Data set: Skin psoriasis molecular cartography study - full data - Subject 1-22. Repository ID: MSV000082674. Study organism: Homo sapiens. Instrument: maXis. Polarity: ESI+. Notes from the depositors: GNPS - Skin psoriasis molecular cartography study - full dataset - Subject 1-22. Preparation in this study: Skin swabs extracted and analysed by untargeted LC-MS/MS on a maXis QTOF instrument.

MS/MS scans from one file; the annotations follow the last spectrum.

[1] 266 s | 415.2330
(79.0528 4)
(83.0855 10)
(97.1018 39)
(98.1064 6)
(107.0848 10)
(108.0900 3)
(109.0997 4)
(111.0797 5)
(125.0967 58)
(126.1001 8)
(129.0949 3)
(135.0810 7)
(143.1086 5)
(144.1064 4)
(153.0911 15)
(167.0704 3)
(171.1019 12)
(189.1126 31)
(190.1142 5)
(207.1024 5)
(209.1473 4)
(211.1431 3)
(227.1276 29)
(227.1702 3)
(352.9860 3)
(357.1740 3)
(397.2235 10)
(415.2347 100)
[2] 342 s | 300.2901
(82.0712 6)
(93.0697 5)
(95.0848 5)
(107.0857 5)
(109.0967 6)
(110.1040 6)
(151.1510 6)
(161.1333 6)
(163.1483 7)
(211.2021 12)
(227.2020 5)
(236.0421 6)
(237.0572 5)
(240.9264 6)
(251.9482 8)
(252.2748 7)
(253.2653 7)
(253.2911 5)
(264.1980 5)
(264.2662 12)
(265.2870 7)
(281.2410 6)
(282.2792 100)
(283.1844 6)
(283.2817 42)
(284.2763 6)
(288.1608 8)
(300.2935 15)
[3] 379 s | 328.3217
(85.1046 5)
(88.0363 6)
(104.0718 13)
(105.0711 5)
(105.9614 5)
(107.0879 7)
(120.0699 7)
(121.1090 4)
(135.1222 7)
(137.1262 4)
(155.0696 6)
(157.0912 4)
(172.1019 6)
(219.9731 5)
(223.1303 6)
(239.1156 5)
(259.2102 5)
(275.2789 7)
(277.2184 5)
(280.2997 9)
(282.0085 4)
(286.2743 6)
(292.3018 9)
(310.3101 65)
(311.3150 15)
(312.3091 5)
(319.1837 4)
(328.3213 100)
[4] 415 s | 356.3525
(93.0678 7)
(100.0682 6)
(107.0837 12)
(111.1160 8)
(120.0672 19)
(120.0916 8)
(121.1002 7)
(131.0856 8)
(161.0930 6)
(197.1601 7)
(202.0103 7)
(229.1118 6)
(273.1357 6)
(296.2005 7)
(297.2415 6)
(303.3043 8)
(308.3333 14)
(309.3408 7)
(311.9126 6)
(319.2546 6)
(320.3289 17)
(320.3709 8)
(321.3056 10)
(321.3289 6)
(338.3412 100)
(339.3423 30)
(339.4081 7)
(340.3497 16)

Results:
1 (415.2330): Composition C21H35O8+; not identified further. (p = 0.94).
Peak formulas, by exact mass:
- m/z 415.2347 precursor
- m/z 397.2235 C21H33O7+ (H2O lost)
- m/z 227.1276 C12H19O4+
- m/z 207.1024 C12H15O3+
- m/z 189.1126 C9H17O4+
- m/z 171.1019 C9H15O3+
- m/z 167.0704 C9H11O3+
- m/z 153.0911 C9H13O2+
- m/z 135.0810 C9H11O+
- m/z 125.0967 C8H13O+
- m/z 111.0797 C7H11O+
- m/z 107.0848 C8H11+
- m/z 97.1018 C7H13+
- m/z 83.0855 C6H11+
2 (300.2901): Composition C18H38NO2+; not identified further. (p = 1.00).
Peak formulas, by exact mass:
- m/z 282.2792 C18H36NO+ (H2O lost)
- m/z 264.2662 C18H34N+ (2 H2O lost)
- m/z 227.2020 C14H27O2+ (C4H11N lost)
- m/z 163.1483 C12H19+
- m/z 161.1333 C12H17+
- m/z 107.0857 C8H11+
- m/z 95.0848 C7H11+
- m/z 93.0697 C7H9+
3 (328.3217): Composition C20H42NO2+; not identified further. (p = 0.93).
Peak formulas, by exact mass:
- m/z 328.3213 precursor
- m/z 310.3101 C20H40NO+ (H2O lost)
- m/z 292.3018 C20H38N+ (2 H2O lost)
- m/z 286.2743 C17H36NO2+ (C3H6 lost)
- m/z 280.2997 C19H38N+ (CH4O2 lost)
- m/z 104.0718 C4H10NO2+
Possible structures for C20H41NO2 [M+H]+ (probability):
- 0.13 N,N-Dimethylsphingosine, CCCCCCCCCCCCCC=CC(O)C(CO)N(C)C
- 0.87 other
4 (356.3525): Composition C22H46NO2+; not identified further.
Peak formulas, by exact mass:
- m/z 338.3412 C22H44NO+ (H2O lost)
- m/z 320.3289 C22H42N+ (2 H2O lost)
- m/z 308.3333 C21H42N+ (CH4O2 lost)
- m/z 303.3043 C22H39+ (2 H2O + NH3 lost)
- m/z 121.1002 C9H13+
- m/z 111.1160 C8H15+
